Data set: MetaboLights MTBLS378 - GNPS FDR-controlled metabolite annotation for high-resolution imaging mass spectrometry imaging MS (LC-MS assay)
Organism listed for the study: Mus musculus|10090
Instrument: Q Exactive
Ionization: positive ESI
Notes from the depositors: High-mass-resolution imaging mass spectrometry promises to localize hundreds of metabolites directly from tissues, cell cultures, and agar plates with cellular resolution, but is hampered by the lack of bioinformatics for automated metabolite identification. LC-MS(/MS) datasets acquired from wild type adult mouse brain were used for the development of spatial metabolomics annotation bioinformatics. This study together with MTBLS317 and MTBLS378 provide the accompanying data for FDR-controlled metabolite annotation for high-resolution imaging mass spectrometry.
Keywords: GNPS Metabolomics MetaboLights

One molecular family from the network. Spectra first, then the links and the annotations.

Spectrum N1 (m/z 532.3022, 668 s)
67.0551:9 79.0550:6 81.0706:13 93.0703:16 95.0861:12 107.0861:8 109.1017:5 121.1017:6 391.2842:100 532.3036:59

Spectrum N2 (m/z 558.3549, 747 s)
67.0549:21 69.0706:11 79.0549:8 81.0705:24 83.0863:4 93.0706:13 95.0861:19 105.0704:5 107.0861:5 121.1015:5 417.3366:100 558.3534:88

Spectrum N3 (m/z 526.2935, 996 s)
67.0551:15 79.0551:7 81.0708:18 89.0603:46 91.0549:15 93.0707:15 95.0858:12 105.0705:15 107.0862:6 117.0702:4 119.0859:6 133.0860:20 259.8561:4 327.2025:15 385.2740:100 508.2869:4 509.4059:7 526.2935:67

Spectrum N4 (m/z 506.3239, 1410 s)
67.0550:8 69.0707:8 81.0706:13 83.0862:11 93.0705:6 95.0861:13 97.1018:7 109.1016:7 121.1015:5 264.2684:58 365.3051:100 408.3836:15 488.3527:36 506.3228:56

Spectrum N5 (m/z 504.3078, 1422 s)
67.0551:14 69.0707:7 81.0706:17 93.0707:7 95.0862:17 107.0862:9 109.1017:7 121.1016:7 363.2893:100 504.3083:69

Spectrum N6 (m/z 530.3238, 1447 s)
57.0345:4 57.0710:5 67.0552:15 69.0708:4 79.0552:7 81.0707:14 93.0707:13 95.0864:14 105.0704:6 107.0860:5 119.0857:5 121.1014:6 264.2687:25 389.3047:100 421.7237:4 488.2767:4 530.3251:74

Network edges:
N5 to N2: +54.0471, +C4H6
N5 to N1: +27.9945, +CO
N5 to N6: +26.0160, +C2H2
N3 to N2: +32.0615, +C2H8
N4 to N6: +23.9998, +C2

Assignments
N5: LPE 20:3, C25H46NO7P, [M+H]+; lysophosphatidylethanolamine by its class-specific fragments. Double-bond position and branching are not determined.
N2: LPE 24:4, C29H52NO7P, [M+H]+; lysophosphatidylethanolamine by its class-specific fragments. The chain is known only by its carbons and double bonds.
N1: The ion is C26H47NO8P+.
N6: Fragments are those of a lysophosphatidylethanolamine. Mass fits LPE 22:4, C27H48NO7P, as [M+H]+. The chain is known only by its carbons and double bonds.
N3: LPE 22:6, C27H44NO7P, [M+H]+; lysophosphatidylethanolamine by its class-specific fragments. The chain is known only by its carbons and double bonds.
N4: [M+H]+ of LPE 20:2, C25H48NO7P (rule-based lipid annotation). Double-bond position and branching are not determined.
